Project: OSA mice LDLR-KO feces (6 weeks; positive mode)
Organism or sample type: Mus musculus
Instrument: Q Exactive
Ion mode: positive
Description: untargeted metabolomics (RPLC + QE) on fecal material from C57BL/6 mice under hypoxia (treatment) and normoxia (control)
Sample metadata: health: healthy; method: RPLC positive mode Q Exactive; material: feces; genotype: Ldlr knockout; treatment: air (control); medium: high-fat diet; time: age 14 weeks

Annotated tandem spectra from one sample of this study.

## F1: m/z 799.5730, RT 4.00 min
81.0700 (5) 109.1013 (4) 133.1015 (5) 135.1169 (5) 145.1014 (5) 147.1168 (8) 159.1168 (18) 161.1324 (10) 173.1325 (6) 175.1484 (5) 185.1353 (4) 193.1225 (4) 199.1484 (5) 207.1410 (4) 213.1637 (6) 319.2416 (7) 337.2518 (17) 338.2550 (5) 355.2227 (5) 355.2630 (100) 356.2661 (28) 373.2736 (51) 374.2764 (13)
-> The ion is C48H79O9+. Another ion of the same compound would help confirm this.
Peak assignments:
  m/z 81.0700 C6H9+
  m/z 109.1013 C8H13+
  m/z 133.1015 C10H13+
  m/z 135.1169 C10H15+
  m/z 145.1014 C11H13+
  m/z 147.1168 C11H15+
  m/z 159.1168 C12H15+
  m/z 161.1324 C12H17+
  m/z 173.1325 C13H17+
  m/z 175.1484 C13H19+
  m/z 193.1225 C12H17O2+
  m/z 199.1484 C15H19+
  m/z 213.1637 C16H21+
  m/z 319.2416 C24H31+
  m/z 337.2518 C24H33O+
  m/z 355.2630 C24H35O2+
  m/z 373.2736 C24H37O3+

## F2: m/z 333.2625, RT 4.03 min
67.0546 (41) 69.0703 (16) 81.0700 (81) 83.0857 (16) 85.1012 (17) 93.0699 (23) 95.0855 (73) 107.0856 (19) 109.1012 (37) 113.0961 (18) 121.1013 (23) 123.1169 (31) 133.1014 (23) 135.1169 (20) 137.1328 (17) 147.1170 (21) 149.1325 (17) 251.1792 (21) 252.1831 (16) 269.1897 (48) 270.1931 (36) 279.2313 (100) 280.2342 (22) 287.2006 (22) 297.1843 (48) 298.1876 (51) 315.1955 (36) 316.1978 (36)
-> C18H37O5+; most likely C18H36O5 as [M+H]+. No structure assigned. Likely class: Fatty Acyls.
Peak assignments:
  m/z 67.0546 C5H7+
  m/z 69.0703 C5H9+
  m/z 81.0700 C6H9+
  m/z 83.0857 C6H11+
  m/z 85.1012 C6H13+
  m/z 93.0699 C7H9+
  m/z 95.0855 C7H11+
  m/z 107.0856 C8H11+
  m/z 109.1012 C8H13+
  m/z 113.0961 C7H13O+
  m/z 121.1013 C9H13+
  m/z 123.1169 C9H15+
  m/z 133.1014 C10H13+
  m/z 135.1169 C10H15+
  m/z 137.1328 C10H17+
  m/z 147.1170 C11H15+
  m/z 149.1325 C11H17+
  m/z 279.2313 C18H31O2+

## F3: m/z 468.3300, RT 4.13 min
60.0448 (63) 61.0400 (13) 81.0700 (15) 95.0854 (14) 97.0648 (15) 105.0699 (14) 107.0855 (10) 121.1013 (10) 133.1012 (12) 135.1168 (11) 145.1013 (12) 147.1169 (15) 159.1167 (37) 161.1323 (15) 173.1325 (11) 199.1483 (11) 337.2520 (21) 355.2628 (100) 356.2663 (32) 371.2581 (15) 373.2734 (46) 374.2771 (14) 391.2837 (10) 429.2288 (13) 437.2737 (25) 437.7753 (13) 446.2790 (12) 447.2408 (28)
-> The ion is C26H46NO6+. Likely class: Steroids and steroid derivatives.
Peak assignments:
  m/z 81.0700 C6H9+
  m/z 95.0854 C7H11+
  m/z 97.0648 C6H9O+
  m/z 105.0699 C8H9+
  m/z 107.0855 C8H11+
  m/z 121.1013 C9H13+
  m/z 133.1012 C10H13+
  m/z 135.1168 C10H15+
  m/z 145.1013 C11H13+
  m/z 147.1169 C11H15+
  m/z 159.1167 C12H15+
  m/z 161.1323 C12H17+
  m/z 173.1325 C13H17+
  m/z 199.1483 C15H19+
  m/z 337.2520 C24H33O+
  m/z 355.2628 C24H35O2+
  m/z 371.2581 C24H35O3+
  m/z 373.2734 C24H37O3+
  m/z 391.2837 C24H39O4+

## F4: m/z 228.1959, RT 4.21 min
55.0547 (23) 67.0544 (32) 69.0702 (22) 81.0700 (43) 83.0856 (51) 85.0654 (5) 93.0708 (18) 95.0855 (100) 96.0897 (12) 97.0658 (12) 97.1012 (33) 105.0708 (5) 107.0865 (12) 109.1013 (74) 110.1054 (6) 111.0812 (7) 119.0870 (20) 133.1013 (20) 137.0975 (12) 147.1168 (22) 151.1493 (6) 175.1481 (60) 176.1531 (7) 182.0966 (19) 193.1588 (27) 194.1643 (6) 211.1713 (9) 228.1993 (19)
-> The ion is C13H26NO2+. Likely class: Fatty Acyls.
Peak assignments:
  m/z 55.0547 C4H7+
  m/z 67.0544 C5H7+
  m/z 69.0702 C5H9+
  m/z 81.0700 C6H9+
  m/z 83.0856 C6H11+
  m/z 85.0654 C5H9O+
  m/z 93.0708 C7H9+
  m/z 95.0855 C7H11+
  m/z 97.0658 C6H9O+
  m/z 97.1012 C7H13+
  m/z 105.0708 C8H9+
  m/z 107.0865 C8H11+
  m/z 109.1013 C8H13+
  m/z 111.0812 C7H11O+
  m/z 133.1013 C10H13+
  m/z 147.1168 C11H15+
  m/z 175.1481 C13H19+
  m/z 193.1588 C13H21O+

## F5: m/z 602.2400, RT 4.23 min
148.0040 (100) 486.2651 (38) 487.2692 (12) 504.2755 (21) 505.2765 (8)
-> [M+Na]+ of C26H45NO9S2: taurodeoxycholic acid 3-sulfate, CC(CCC(=O)NCCS(=O)(=O)O)C1CCC2C3CCC4CC(OS(=O)(=O)O)CCC4(C)C3CC(O)C12C, or an isomer much like it. Likely class: Steroids and steroid derivatives.
Peak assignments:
  m/z 504.2755 C26H43NNaO5S+
Possible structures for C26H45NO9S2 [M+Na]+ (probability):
  taurodeoxycholic acid 3-sulfate, CC(CCC(=O)NCCS(=O)(=O)O)C1CCC2C3CCC4CC(OS(=O)(=O)O)CCC4(C)C3CC(O)C12C, p=0.35
  Taurochenodeoxycholic acid 3-sulfate, CC(CCC(=O)NCCS(=O)(=O)O)C1CCC2C3C(O)CC4CC(OS(=O)(=O)O)CCC4(C)C3CCC12C, p=0.08
  Taurochenodeoxycholic acid 7-sulfate, CC(CCC(=O)NCCS(=O)(=O)O)C1CCC2C3C(OS(=O)(=O)O)CC4CC(O)CCC4(C)C3CCC12C, p=0.05
  something else, p=0.52

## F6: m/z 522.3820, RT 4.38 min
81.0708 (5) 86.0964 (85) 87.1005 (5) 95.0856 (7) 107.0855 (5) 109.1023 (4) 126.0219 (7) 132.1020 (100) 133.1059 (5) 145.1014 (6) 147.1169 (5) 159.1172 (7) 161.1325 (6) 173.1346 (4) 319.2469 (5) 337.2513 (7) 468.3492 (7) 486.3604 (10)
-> C30H52NO6+; most likely C30H51NO6 as [M+H]+. No structure assigned. Likely class: Steroids and steroid derivatives.
Peak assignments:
  m/z 81.0708 C6H9+
  m/z 86.0964 C5H12N+
  m/z 95.0856 C7H11+
  m/z 107.0855 C8H11+
  m/z 132.1020 C6H14NO2+
  m/z 145.1014 C11H13+
  m/z 147.1169 C11H15+
  m/z 159.1172 C12H15+
  m/z 161.1325 C12H17+
  m/z 319.2469 C17H35O5+
  m/z 468.3492 C30H46NO3+
  m/z 486.3604 C30H48NO4+
Possible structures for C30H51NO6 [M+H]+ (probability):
  CC(C)CC(NC(=O)CCC(C)C1CCC2C3C(O)C(O)C4CC(O)CCC4(C)C3CCC12C)C(=O)O (in silico), p=0.20
  Ile/Leu-gMCA, CCC(C)C(NC(=O)CCC(C)C1CCC2C3C(O)C(O)C4CC(O)CCC4(C)C3CCC12C)C(=O)O (in silico), p=0.03
  something else, p=0.77

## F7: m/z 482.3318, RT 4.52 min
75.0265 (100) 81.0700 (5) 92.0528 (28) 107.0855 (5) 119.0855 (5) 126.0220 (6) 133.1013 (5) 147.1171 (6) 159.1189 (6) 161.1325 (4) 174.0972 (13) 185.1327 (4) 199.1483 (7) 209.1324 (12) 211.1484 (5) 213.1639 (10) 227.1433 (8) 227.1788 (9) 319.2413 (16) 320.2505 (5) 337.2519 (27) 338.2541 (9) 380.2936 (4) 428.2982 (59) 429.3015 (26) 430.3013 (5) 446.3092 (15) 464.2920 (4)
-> C27H48NO4S+; most likely C27H47NO4S as [M+H]+. No structure assigned. Likely class: Steroids and steroid derivatives.
Peak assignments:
  m/z 75.0265 C3H7S+
  m/z 81.0700 C6H9+
  m/z 92.0528 C3H10NS+
  m/z 107.0855 C8H11+
  m/z 119.0855 C9H11+
  m/z 126.0220 C2H8NO3S+
  m/z 133.1013 C10H13+
  m/z 147.1171 C11H15+
  m/z 161.1325 C12H17+
  m/z 185.1327 C14H17+
  m/z 199.1483 C15H19+
  m/z 209.1324 C16H17+
  m/z 211.1484 C16H19+
  m/z 213.1639 C16H21+
  m/z 227.1433 C16H19O+
  m/z 227.1788 C17H23+
  m/z 319.2413 C24H31+
  m/z 337.2519 C24H33O+
  m/z 380.2936 C26H38NO+
  m/z 428.2982 C27H42NOS+
  m/z 446.3092 C27H44NO2S+
Possible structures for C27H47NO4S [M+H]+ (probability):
  CSCCNC(=O)CCC(C)C1CCC2C3C(O)CC4CC(O)CCC4(C)C3CC(O)C12C, p=0.45
  CSCCNC(=O)CCC(C)C1CCC2C3C(O)C(O)C4CC(O)CCC4(C)C3CCC12C, p=0.14
  CSCCNC(=O)CCC(C)C1C(O)CC2C3C(O)CC4CC(O)CCC4(C)C3CCC21C (in silico), p=0.03
  something else, p=0.38

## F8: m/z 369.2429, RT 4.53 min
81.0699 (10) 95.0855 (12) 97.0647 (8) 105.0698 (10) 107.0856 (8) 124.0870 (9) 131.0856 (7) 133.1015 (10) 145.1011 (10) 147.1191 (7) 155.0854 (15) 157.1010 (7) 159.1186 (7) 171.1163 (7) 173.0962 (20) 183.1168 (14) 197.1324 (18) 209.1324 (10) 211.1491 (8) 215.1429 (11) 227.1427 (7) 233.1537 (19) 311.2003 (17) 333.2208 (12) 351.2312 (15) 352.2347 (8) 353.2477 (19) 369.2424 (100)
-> The ion is C24H33O3+. Likely class: Steroids and steroid derivatives.
Peak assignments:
  m/z 81.0699 C6H9+
  m/z 95.0855 C7H11+
  m/z 97.0647 C6H9O+
  m/z 105.0698 C8H9+
  m/z 107.0856 C8H11+
  m/z 131.0856 C10H11+
  m/z 133.1015 C10H13+
  m/z 145.1011 C11H13+
  m/z 155.0854 C12H11+
  m/z 157.1010 C12H13+
  m/z 171.1163 C13H15+
  m/z 173.0962 C12H13O+
  m/z 183.1168 C14H15+
  m/z 197.1324 C15H17+
  m/z 209.1324 C16H17+
  m/z 211.1491 C16H19+
  m/z 215.1429 C15H19O+
  m/z 227.1427 C16H19O+
  m/z 233.1537 C15H21O2+
  m/z 311.2003 C21H27O2+
  m/z 333.2208 C24H29O+
  m/z 351.2312 C24H31O2+
  m/z 369.2424 precursor
